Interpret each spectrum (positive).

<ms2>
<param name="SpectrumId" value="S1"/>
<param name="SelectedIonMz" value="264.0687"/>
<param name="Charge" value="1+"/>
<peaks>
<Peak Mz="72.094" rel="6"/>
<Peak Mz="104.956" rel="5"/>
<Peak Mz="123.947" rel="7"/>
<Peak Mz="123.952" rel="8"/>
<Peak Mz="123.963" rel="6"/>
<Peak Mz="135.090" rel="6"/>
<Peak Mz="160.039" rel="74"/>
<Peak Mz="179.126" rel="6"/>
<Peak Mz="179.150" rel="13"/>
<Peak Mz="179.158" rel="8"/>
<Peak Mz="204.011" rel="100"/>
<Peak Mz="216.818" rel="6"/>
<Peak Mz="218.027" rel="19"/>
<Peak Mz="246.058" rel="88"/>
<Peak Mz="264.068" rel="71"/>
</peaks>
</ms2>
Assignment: Assigned ions: 246.058 C13H12NO2S+, 218.027 C11H8NO2S+, 204.011 C10H6NO2S+, 160.039 C9H6NO2+. Ion C13H14NO3S+, likely [M+H]+ of C13H13NO3S; structure open. Class: Naphthalenes. (p = 0.97). Elutes at 9.2 min.
Candidates for C13H13NO3S [M+H]+, with the chance of each: 17% NC1=C(SCCCO)C(=O)c2ccccc2C1=O (in silico) | 83% not listed

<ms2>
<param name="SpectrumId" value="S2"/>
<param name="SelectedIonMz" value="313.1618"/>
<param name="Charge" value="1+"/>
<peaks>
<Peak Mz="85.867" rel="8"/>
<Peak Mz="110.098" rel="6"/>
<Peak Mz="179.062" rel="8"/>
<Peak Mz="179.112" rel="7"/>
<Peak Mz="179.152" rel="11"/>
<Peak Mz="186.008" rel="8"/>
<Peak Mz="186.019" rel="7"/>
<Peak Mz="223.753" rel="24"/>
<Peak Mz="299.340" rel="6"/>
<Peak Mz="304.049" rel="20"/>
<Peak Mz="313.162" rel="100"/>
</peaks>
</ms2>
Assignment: No annotation. Elutes at 9.1 min.

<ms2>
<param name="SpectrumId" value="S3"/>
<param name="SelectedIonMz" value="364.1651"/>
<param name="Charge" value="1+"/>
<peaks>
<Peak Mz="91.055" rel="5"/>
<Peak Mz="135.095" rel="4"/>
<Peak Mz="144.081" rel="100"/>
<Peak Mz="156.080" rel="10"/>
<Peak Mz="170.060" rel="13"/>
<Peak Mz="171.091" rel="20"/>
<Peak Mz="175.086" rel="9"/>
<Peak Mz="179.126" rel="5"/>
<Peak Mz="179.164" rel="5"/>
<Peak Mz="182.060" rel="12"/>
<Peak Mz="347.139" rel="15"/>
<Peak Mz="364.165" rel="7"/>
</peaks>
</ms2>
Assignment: Fragments: 347.139 C21H19N2O3+, 171.091 C11H11N2+, 144.081 C10H10N+. Ion C21H22N3O3+, likely [M+H]+ of C21H21N3O3; structure open. (p = 0.97). Elutes at 9.2 min.
Candidates for C21H21N3O3 [M+H]+, with the chance of each: 15% O=C(O)C(Cc1ccccc1)NC(=O)C1Cc2c([nH]c3ccccc23)CN1 (in silico) | 4% O=C(O)C(Cc1ccccc1)NC(=O)N1CCc2c([nH]c3ccccc23)C1 | 81% not listed

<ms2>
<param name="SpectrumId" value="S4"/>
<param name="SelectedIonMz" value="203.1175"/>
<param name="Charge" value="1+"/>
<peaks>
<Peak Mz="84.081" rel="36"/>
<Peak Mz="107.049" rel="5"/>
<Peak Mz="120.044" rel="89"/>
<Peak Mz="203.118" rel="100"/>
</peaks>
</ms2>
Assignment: Peaks explained: 120.044 C7H6NO+, 107.049 C7H7O+, 84.081 C5H10N+. The ion is C12H15N2O+. (p = 0.99). Elutes at 9.2 min.

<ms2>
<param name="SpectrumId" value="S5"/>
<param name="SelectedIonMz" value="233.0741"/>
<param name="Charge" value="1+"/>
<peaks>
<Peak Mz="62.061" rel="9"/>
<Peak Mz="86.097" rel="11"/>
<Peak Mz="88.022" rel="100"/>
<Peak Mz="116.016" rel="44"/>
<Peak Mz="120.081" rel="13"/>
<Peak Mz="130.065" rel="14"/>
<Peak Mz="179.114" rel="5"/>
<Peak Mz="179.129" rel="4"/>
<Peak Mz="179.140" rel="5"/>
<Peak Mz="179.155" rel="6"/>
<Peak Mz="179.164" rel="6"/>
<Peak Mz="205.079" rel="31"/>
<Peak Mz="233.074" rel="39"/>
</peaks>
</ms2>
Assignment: Fragment formulas: 116.016 C4H6NOS+, 88.022 C3H6NS+. Ion C12H13N2OS+, likely [M+H]+ of C12H12N2OS; structure open. (p = 0.93). Elutes at 9.2 min.
Candidates for C12H12N2OS [M+H]+, with the chance of each: 8% O=C1NCCSC1c1c[nH]c2ccccc12 (in silico) | 5% O=C1SCCNC1c1c[nH]c2ccccc12 (in silico) | 4% O=CN1CCSC1c1c[nH]c2ccccc12 (in silico) | 83% not listed

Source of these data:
Run type: pooled QC
Method: positive ionization, MS/MS, C18 HPLC-HRMS
Study: Comparative metabolomics with Metaboseek reveals functions of peroxisomal alpha-oxidation in C. elegans
MassIVE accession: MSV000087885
